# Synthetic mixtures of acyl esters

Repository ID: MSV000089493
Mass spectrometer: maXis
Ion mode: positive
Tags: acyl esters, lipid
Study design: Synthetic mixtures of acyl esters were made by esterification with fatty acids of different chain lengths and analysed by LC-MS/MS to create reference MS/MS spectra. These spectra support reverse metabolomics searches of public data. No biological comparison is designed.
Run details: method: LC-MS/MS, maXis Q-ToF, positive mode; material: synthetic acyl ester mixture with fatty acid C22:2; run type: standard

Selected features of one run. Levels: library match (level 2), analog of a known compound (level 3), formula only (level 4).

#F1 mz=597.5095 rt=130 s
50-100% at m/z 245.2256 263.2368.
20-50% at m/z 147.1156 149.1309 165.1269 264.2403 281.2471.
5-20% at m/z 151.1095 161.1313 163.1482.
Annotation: Level 3: related to *OC(CC=CCCCCCCCC(=O)O)CCCCCC with * = one 18:1 acyl chain, with +H2O2 (+34.0055 Da). 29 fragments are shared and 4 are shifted. Ion C36H69O6+, neutral C36H68O6. Suggests two hydroxyls across a double bond. Treat the relationship as a lead only.
Assigned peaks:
  165.1269: C11H17O+
  245.2256: C18H29+
  263.2368: C18H31O+

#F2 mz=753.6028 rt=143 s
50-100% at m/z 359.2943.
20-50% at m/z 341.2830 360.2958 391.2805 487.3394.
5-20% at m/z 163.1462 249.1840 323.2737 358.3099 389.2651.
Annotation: Composition C48H81O6+; not identified further. Class: Steroids and steroid derivatives.
Assigned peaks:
  249.1840: C16H25O2+
  323.2737: C24H35+
  341.2830: C24H37O+
  359.2943: C24H39O2+
  487.3394: C30H47O5+

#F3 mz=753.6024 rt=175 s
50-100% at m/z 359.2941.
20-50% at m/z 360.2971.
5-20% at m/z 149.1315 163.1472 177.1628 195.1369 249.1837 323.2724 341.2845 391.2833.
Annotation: Composition C48H81O6+; not identified further. Class: Steroids and steroid derivatives.
Assigned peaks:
  195.1369: C12H19O2+
  249.1837: C16H25O2+
  323.2724: C24H35+
  341.2845: C24H37O+
  359.2941: C24H39O2+
  391.2833: C24H39O4+

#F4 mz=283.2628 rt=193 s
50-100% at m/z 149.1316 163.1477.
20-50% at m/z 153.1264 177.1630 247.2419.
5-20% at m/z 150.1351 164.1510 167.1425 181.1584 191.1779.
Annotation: Likely formula C18H34O2 ([M+H]+, ion C18H35O2+). Class: Fatty Acyls.
Assigned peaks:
  167.1425: C11H19O+
  181.1584: C12H21O+
  247.2419: C18H31+

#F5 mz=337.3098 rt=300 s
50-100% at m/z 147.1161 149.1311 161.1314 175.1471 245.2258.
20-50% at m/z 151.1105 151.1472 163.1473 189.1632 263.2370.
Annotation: Likely formula C22H40O2 ([M+H]+, ion C22H41O2+). Class: Fatty Acyls.
Assigned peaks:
  151.1472: C11H19+
  263.2370: C18H31O+

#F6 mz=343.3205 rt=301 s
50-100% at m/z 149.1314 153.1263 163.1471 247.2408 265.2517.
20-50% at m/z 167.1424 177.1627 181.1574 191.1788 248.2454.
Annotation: Likely formula C21H42O3 ([M+H]+, ion C21H43O3+). Class: Fatty Acyls.
Assigned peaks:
  167.1424: C11H19O+
  181.1574: C12H21O+
  247.2408: C18H31+
  265.2517: C18H33O+

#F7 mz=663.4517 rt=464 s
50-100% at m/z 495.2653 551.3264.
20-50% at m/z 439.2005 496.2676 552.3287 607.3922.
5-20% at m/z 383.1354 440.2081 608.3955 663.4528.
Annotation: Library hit: Tris(2,4-di-tert-butylphenyl)phosphate; C42H63O4P; [M+H]+; CC(C)(C)c1ccc(OP(=O)(Oc2ccc(C(C)(C)C)cc2C(C)(C)C)Oc2ccc(C(C)(C)C)cc2C(C)(C)C)c(C(C)(C)C)c1. Isomers are not excluded. Belongs to Organic acids and derivatives > Organic phosphoric acids and derivatives.
Assigned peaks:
  439.2005: C26H32O4P+
  495.2653: C30H40O4P+
  551.3264: C34H48O4P+
  607.3922: C38H56O4P+
  663.4528: C42H64O4P+ (precursor)
